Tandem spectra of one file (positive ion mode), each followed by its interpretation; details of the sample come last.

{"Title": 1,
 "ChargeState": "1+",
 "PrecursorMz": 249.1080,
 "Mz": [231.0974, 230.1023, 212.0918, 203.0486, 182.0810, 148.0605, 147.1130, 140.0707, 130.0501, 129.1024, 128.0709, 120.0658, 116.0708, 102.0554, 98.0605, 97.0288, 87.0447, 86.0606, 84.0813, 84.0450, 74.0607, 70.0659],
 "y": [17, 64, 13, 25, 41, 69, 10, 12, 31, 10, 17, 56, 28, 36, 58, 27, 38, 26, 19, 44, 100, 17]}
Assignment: Ion C9H17N2O6+, likely [M+H]+ of C9H16N2O6; structure open. Likely class: Carboxylic acids and derivatives. It comes off at 578 s. Energy setting: 35.
Assigned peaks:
- 70.0659 C4H8N+
- 74.0607 C3H8NO+
- 84.0450 C4H6NO+
- 84.0813 C5H10N+
- 86.0606 C4H8NO+
- 87.0447 C4H7O2+
- 97.0288 C5H5O2+
- 98.0605 C5H8NO+
- 102.0554 C4H8NO2+
- 116.0708 C5H10NO2+
- 120.0658 C4H10NO3+
- 128.0709 C6H10NO2+
- 129.1024 C6H13N2O+
- 130.0501 C5H8NO3+
- 140.0707 C7H10NO2+
- 147.1130 C6H15N2O2+
- 148.0605 C5H10NO4+
- 231.0974 C9H15N2O5+ (H2O lost)

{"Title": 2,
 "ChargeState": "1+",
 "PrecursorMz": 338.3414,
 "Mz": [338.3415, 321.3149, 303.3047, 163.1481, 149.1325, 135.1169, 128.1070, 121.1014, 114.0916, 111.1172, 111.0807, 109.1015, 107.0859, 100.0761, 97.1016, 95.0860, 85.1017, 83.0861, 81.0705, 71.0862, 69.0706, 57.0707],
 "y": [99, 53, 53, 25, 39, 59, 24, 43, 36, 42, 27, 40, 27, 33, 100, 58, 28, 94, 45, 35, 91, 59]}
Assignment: The ion is C22H44NO+. Likely class: Fatty Acyls. It comes off at 574 s. Energy setting: 35.
Assigned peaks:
- 57.0707 C4H9+
- 69.0706 C5H9+
- 71.0862 C5H11+
- 81.0705 C6H9+
- 83.0861 C6H11+
- 85.1017 C6H13+
- 95.0860 C7H11+
- 97.1016 C7H13+
- 100.0761 C5H10NO+
- 107.0859 C8H11+
- 109.1015 C8H13+
- 111.0807 C7H11O+
- 111.1172 C8H15+
- 114.0916 C6H12NO+
- 121.1014 C9H13+
- 128.1070 C7H14NO+
- 135.1169 C10H15+
- 149.1325 C11H17+
- 163.1481 C12H19+
- 303.3047 C22H39+ (H2O + NH3 lost)
- 338.3415 C22H44NO+ precursor

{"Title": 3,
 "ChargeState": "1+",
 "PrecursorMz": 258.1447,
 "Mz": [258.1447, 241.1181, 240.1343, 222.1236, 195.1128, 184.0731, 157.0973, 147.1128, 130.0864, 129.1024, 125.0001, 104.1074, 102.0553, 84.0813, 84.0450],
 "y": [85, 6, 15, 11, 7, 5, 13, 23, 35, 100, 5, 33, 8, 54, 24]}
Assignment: The ion is C11H20N3O4+. Likely class: Carboxylic acids and derivatives. It comes off at 576 s. Energy setting: 35.
Assigned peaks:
- 84.0450 C4H6NO+
- 84.0813 C5H10N+
- 102.0553 C4H8NO2+
- 104.1074 C5H14NO+
- 129.1024 C6H13N2O+
- 130.0864 C6H12NO2+
- 147.1128 C6H15N2O2+
- 157.0973 C7H13N2O2+
- 195.1128 C10H15N2O2+ (CH5NO2 lost)
- 222.1236 C11H16N3O2+ (2 H2O lost)
- 240.1343 C11H18N3O3+ (H2O lost)
- 241.1181 C11H17N2O4+ (NH3 lost)
- 258.1447 C11H20N3O4+ precursor

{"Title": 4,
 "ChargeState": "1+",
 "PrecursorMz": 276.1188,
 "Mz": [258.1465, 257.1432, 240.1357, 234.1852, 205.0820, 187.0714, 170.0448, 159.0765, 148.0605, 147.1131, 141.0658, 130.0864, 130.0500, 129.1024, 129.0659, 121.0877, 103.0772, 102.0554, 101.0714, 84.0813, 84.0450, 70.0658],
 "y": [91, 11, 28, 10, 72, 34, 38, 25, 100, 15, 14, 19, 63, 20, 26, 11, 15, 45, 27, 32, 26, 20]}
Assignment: The ion is C10H18N3O6+. It comes off at 582 s. Energy setting: 35.
Assigned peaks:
- 70.0658 C4H8N+
- 84.0450 C4H6NO+
- 84.0813 C5H10N+
- 101.0714 C4H9N2O+
- 102.0554 C4H8NO2+
- 129.0659 C5H9N2O2+
- 129.1024 C6H13N2O+
- 130.0500 C5H8NO3+
- 130.0864 C6H12NO2+
- 141.0658 C6H9N2O2+
- 147.1131 C6H15N2O2+
- 148.0605 C5H10NO4+
- 159.0765 C6H11N2O3+
- 170.0448 C7H8NO4+
- 187.0714 C7H11N2O4+ (C3H7NO2 lost)
- 205.0820 C7H13N2O5+ (C3H5NO lost)

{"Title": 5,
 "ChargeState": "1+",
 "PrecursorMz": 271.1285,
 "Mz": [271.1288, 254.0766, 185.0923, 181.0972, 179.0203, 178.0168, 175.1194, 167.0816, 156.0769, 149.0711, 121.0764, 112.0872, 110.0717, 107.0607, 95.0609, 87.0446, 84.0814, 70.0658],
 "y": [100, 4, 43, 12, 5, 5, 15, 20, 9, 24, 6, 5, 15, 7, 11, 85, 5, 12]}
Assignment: The ion is C12H19N2O5+. Another ion of the same compound would help confirm this. It comes off at 582 s. Energy setting: 35.
Assigned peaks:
- 70.0658 C4H8N+
- 84.0814 C5H10N+
- 87.0446 C4H7O2+
- 95.0609 C5H7N2+
- 107.0607 C6H7N2+
- 121.0764 C7H9N2+
- 149.0711 C8H9N2O+
- 167.0816 C8H11N2O2+
- 181.0972 C9H13N2O2+ (C3H6O3 lost)
- 185.0923 C8H13N2O3+ (C4H6O2 lost)
- 271.1288 C12H19N2O5+ precursor

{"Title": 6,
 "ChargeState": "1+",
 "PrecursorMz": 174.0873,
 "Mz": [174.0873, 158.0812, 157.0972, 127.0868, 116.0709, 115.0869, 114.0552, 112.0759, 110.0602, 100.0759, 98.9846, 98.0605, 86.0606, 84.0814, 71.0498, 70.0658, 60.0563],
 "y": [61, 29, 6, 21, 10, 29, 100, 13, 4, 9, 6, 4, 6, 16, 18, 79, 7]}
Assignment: Ion C6H12N3O3+, likely [M+H]+ of C6H11N3O3; structure open. Likely class: Carboxylic acids and derivatives. It comes off at 577 s. Energy setting: 35.
Assigned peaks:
- 70.0658 C4H8N+
- 71.0498 C4H7O+
- 84.0814 C5H10N+ (CH2N2O3 lost)
- 86.0606 C4H8NO+ (C2H4N2O2 lost)
- 98.0605 C5H8NO+ (CH4N2O2 lost)
- 100.0759 C5H10NO+ (CH2N2O2 lost)
- 114.0552 C5H8NO2+ (CH4N2O lost)
- 115.0869 C5H11N2O+ (CHNO2 lost)
- 116.0709 C5H10NO2+ (CH2N2O lost)
- 174.0873 C6H12N3O3+ precursor
Possible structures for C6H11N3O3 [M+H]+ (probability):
- 2-oxoarginine, N=C(N)NCCCC(=O)C(=O)O, p=0.50
- not listed, p=0.50

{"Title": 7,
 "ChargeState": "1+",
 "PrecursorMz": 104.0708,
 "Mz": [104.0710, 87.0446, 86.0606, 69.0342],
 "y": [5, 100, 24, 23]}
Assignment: The ion is C4H10NO2+. It comes off at 580 s. Energy setting: 35.
Assigned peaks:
- 69.0342 C4H5O+ (H2O + NH3 lost)
- 86.0606 C4H8NO+ (H2O lost)
- 87.0446 C4H7O2+ (NH3 lost)
- 104.0710 C4H10NO2+ precursor

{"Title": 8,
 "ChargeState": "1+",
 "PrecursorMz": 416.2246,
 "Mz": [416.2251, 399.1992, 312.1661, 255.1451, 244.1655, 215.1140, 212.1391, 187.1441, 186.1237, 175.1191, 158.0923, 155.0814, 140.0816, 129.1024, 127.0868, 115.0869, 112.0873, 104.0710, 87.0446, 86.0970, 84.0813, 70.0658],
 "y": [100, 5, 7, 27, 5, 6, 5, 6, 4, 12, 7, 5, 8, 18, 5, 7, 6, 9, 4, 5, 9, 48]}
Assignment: Ion C16H30N7O6+, likely [M+H]+ of C16H29N7O6; structure open. Likely class: Polypeptides. It comes off at 575 s. Energy setting: 35.
Assigned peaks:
- 70.0658 C4H8N+
- 84.0813 C5H10N+
- 86.0970 C5H12N+
- 87.0446 C4H7O2+
- 104.0710 C4H10NO2+
- 112.0873 C5H10N3+
- 115.0869 C5H11N2O+
- 127.0868 C6H11N2O+
- 129.1024 C6H13N2O+
- 140.0816 C6H10N3O+
- 155.0814 C7H11N2O2+
- 158.0923 C6H12N3O2+
- 175.1191 C6H15N4O2+
- 186.1237 C8H16N3O2+
- 187.1441 C9H19N2O2+
- 212.1391 C10H18N3O2+
- 215.1140 C8H15N4O3+
- 244.1655 C11H22N3O3+
- 255.1451 C11H19N4O3+
- 399.1992 C16H27N6O6+ (NH3 lost)
- 416.2251 C16H30N7O6+ precursor

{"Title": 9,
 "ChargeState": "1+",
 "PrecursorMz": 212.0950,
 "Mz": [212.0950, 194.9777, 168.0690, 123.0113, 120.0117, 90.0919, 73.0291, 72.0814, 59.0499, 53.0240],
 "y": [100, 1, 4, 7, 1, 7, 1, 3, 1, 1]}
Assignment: The ion is C7H18NO4S+. Likely class: Organic sulfonic acids and derivatives. It comes off at 577 s. Energy setting: 35.
Assigned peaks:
- 59.0499 C3H7O+
- 72.0814 C4H10N+
- 73.0291 C3H5O2+
- 90.0919 C4H12NO+
- 123.0113 C3H7O3S+ (C4H11NO lost)
- 168.0690 C5H14NO3S+ (C2H4O lost)
- 212.0950 C7H18NO4S+ precursor

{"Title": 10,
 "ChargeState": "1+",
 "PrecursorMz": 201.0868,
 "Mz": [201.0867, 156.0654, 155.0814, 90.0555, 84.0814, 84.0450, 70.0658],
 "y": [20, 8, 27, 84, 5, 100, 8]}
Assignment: The ion is C8H13N2O4+. Likely class: Carboxylic acids and derivatives. It comes off at 579 s. Energy setting: 35.
Assigned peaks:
- 70.0658 C4H8N+
- 84.0450 C4H6NO+
- 84.0814 C5H10N+
- 90.0555 C3H8NO2+
- 155.0814 C7H11N2O2+ (CH2O2 lost)
- 156.0654 C7H10NO3+ (CH3NO lost)
- 201.0867 C8H13N2O4+ precursor

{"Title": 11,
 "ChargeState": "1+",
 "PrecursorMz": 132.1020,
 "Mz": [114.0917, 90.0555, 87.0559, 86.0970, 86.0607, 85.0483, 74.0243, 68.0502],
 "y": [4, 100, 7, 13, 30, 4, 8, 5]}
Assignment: The ion is C6H14NO2+. Likely class: Carboxylic acids and derivatives. Possibly formed in the source. It comes off at 573 s. Energy setting: 35.
Assigned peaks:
- 68.0502 C4H6N+ (C2H8O2 lost)
- 74.0243 C2H4NO2+ (C4H10 lost)
- 86.0607 C4H8NO+ (C2H6O lost)
- 86.0970 C5H12N+ (CH2O2 lost)
- 90.0555 C3H8NO2+ (C3H6 lost)
- 114.0917 C6H12NO+ (H2O lost)

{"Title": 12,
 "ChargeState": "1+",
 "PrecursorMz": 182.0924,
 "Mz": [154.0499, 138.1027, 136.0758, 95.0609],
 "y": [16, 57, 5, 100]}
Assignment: The ion is C8H12N3O2+. It comes off at 573 s. Energy setting: 35.
Assigned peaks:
- 95.0609 C5H7N2+ (C3H5NO2 lost)
- 138.1027 C7H12N3+ (CO2 lost)

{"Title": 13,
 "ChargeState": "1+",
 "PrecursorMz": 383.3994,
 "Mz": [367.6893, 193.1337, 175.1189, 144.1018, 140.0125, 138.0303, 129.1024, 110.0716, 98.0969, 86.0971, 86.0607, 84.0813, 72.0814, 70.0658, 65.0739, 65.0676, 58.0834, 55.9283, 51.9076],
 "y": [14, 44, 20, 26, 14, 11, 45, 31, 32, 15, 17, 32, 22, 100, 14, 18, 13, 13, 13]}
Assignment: The ion is C24H51N2O+. Another ion of the same compound would help confirm this. It comes off at 574 s. Energy setting: 35.
Assigned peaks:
- 70.0658 C4H8N+
- 72.0814 C4H10N+
- 84.0813 C5H10N+
- 86.0607 C4H8NO+
- 86.0971 C5H12N+
- 98.0969 C6H12N+
- 129.1024 C6H13N2O+

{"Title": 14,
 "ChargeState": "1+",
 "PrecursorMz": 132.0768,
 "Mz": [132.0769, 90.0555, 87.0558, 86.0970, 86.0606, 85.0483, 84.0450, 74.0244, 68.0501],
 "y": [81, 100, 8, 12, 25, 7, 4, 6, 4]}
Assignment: Tentative: Creatine (C4H9N3O2, [M+H]+), CN(CC(=O)O)C(=N)N, or a close isomer. (Carboxylic acids and derivatives). It comes off at 573 s. Energy setting: 35.
Assigned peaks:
- 87.0558 C3H7N2O+ (CH3NO lost)
- 90.0555 C3H8NO2+ (CH2N2 lost)
- 132.0769 C4H10N3O2+ precursor

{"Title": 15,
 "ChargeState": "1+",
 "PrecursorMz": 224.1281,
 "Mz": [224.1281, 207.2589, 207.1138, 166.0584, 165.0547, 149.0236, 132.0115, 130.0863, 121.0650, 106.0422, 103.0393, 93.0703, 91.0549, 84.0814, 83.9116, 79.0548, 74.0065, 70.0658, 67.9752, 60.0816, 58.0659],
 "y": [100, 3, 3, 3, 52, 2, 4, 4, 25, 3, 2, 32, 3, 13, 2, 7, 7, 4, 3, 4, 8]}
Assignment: The ion is C12H18NO3+. It comes off at 580 s. Energy setting: 35.
Assigned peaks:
- 58.0659 C3H8N+
- 60.0816 C3H10N+
- 70.0658 C4H8N+
- 79.0548 C6H7+
- 84.0814 C5H10N+
- 91.0549 C7H7+
- 93.0703 C7H9+
- 103.0393 C4H7O3+
- 121.0650 C8H9O+
- 130.0863 C6H12NO2+ (C6H6O lost)
- 165.0547 C9H9O3+ (C3H9N lost)
- 224.1281 C12H18NO3+ precursor

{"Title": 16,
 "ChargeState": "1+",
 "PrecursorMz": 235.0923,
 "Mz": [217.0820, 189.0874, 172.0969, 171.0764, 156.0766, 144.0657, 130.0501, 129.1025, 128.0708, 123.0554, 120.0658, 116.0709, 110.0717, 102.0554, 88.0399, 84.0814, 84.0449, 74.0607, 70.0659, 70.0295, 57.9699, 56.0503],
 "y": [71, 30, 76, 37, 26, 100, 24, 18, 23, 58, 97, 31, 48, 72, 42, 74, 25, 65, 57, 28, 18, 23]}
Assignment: No annotation. It comes off at 573 s. Energy setting: 35.

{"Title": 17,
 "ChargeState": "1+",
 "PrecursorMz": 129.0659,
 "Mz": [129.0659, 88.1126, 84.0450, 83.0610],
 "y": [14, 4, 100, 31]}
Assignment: The ion is C5H9N2O2+. Likely class: Carboxylic acids and derivatives. It comes off at 579 s. Energy setting: 35.
Assigned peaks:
- 83.0610 C4H7N2+ (CH2O2 lost)
- 84.0450 C4H6NO+ (CH3NO lost)
- 129.0659 C5H9N2O2+ precursor

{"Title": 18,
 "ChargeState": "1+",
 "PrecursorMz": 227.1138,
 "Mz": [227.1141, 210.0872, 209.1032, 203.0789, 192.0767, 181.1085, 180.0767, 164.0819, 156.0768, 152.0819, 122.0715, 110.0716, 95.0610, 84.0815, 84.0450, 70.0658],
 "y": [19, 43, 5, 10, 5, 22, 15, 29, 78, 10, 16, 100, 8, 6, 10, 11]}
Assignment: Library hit: Carnosine; C9H14N4O3; [M+H]+; NCCC(=O)NC(Cc1cnc[nH]1)C(=O)O. Class: Organic acids and derivatives > Peptidomimetics. It comes off at 580 s. Energy setting: 35.
Assigned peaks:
- 95.0610 C5H7N2+
- 110.0716 C5H8N3+ histidine immonium
- 122.0715 C6H8N3+
- 152.0819 C7H10N3O+ (C2H5NO2 lost)
- 156.0768 C6H10N3O2+ from *NC(Cc1cnc[nH]1)C(=O)O
- 164.0819 C8H10N3O+ (CH5NO2 lost)
- 180.0767 C8H10N3O2+ (CH5NO lost)
- 181.1085 C8H13N4O+ (CH2O2 lost)
- 192.0767 C9H10N3O2+ (H2O + NH3 lost)
- 209.1032 C9H13N4O2+ (H2O lost)
- 210.0872 C9H12N3O3+ (NH3 lost)
- 227.1141 C9H15N4O3+ precursor

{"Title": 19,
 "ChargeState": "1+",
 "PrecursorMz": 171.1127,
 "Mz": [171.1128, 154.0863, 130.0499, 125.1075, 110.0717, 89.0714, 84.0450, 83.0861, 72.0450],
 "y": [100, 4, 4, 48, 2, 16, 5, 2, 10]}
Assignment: Ion C8H15N2O2+, likely [M+H]+ of C8H14N2O2; structure open. Likely class: Carboxylic acids and derivatives. It comes off at 581 s. Energy setting: 35.
Assigned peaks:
- 72.0450 C3H6NO+ (C5H9NO lost)
- 83.0861 C6H11+ (C2H4N2O2 lost)
- 84.0450 C4H6NO+ (C4H9NO lost)
- 89.0714 C3H9N2O+ (C5H6O lost)
- 125.1075 C7H13N2+ (CH2O2 lost)
- 154.0863 C8H12NO2+ (NH3 lost)
- 171.1128 C8H15N2O2+ precursor

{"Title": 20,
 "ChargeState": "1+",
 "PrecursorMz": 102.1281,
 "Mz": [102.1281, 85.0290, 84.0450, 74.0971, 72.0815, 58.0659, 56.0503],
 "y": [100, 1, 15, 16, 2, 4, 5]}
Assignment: Ion C6H16N+, likely [M+H]+ of C6H15N; structure open. Likely class: Organonitrogen compounds. It comes off at 579 s. Energy setting: 35.
Assigned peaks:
- 58.0659 C3H8N+ (C3H8 lost)
- 72.0815 C4H10N+ (C2H6 lost)
- 74.0971 C4H12N+ (C2H4 lost)
- 102.1281 C6H16N+ precursor
Possible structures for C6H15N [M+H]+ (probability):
- Triethylamine, CCN(CC)CC, p=0.46
- not listed, p=0.54

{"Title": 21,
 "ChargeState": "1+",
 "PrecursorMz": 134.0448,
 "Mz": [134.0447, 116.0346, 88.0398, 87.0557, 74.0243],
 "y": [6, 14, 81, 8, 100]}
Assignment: The ion is C4H8NO4+. Likely class: Carboxylic acids and derivatives. It comes off at 575 s. Energy setting: 35.
Assigned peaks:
- 74.0243 C2H4NO2+ (C2H4O2 lost)
- 88.0398 C3H6NO2+ (CH2O2 lost)
- 116.0346 C4H6NO3+ (H2O lost)
- 134.0447 C4H8NO4+ precursor

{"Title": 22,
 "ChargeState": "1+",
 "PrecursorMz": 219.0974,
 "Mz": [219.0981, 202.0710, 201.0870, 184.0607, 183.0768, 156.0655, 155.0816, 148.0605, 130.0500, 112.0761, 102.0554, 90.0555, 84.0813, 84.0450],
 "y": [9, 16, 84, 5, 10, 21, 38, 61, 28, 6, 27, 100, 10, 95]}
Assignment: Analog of Glu-Thr (CC(O)C(NC(=O)C(N)CCC(=O)O)C(=O)O); mass difference -30.0106, -CH2O. So [M+H]+ of C8H14N2O5. The scaffold is a hypothesis. It comes off at 580 s. Energy setting: 35.
Assigned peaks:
- 84.0450 C4H6NO+
- 90.0555 C3H8NO2+
- 102.0554 C4H8NO2+
- 130.0500 C5H8NO3+ (C3H7NO2 lost)
- 155.0816 C7H11N2O2+ (CH2O2 + H2O lost)
- 183.0768 C8H11N2O3+ (2 H2O lost)
- 201.0870 C8H13N2O4+ (H2O lost)
- 219.0981 C8H15N2O5+ precursor

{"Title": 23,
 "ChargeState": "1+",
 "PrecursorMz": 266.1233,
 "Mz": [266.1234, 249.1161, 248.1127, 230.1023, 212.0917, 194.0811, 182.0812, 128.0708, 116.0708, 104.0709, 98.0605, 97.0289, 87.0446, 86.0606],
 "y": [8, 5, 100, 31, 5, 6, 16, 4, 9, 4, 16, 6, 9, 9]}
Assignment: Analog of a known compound (O=CC(NCC(O)CO)C(O)C(O)C(O)CO); mass difference +12.0000, +C. So [M+H]+ of C10H19NO7. The formula is firmer than the structure. It comes off at 574 s. Energy setting: 35.
Assigned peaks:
- 86.0606 C4H8NO+
- 97.0289 C5H5O2+
- 98.0605 C5H8NO+
- 104.0709 C4H10NO2+
- 116.0708 C5H10NO2+
- 128.0708 C6H10NO2+
- 182.0812 C9H12NO3+ (CH8O4 lost)
- 194.0811 C10H12NO3+ (H8O4 lost)
- 212.0917 C10H14NO4+ (3 H2O lost)
- 230.1023 C10H16NO5+ (2 H2O lost)
- 248.1127 C10H18NO6+ (H2O lost)
- 266.1234 C10H20NO7+ precursor

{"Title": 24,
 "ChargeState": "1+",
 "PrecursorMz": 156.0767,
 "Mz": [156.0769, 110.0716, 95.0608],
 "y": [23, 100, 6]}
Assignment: The ion is C6H10N3O2+. Likely class: Carboxylic acids and derivatives. Possibly formed in the source. It comes off at 581 s. Energy setting: 35.
Assigned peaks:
- 95.0608 C5H7N2+ (CH3NO2 lost)
- 110.0716 C5H8N3+ (CH2O2 lost)
- 156.0769 C6H10N3O2+ precursor

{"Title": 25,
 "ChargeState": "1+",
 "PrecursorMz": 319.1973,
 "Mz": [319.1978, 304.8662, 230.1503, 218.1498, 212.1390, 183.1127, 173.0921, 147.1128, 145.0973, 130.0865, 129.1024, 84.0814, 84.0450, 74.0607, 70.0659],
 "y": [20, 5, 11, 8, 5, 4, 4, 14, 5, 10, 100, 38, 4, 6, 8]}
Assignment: Ion C13H27N4O5+, likely [M+H]+ of C13H26N4O5; structure open. Likely class: Polypeptides. It comes off at 578 s. Energy setting: 35.
Assigned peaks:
- 70.0659 C4H8N+
- 74.0607 C3H8NO+
- 84.0450 C4H6NO+
- 84.0814 C5H10N+
- 129.1024 C6H13N2O+
- 130.0865 C6H12NO2+
- 145.0973 C6H13N2O2+
- 147.1128 C6H15N2O2+
- 173.0921 C7H13N2O3+
- 183.1127 C9H15N2O2+
- 212.1390 C10H18N3O2+
- 218.1498 C9H20N3O3+
- 230.1503 C10H20N3O3+ (C3H7NO2 lost)
- 319.1978 C13H27N4O5+ precursor
Possible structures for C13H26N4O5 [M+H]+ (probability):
- threonylalanyllysine, CC(NC(=O)C(N)C(C)O)C(=O)NC(CCCCN)C(=O)O, p=0.42
- not listed, p=0.58

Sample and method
Species: Bacteroides thetaiotaomicron
Acquired on: Thermo Q-Exactive HF
Preparation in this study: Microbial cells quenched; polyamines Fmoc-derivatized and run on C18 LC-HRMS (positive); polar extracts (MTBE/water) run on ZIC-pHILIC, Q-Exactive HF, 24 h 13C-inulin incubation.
Time: 24 h
Treatment: 13C-labelled inulin tracer
Material: microbial cells
Method: HILIC-HRMS
Strain: ATCC 29148
Project: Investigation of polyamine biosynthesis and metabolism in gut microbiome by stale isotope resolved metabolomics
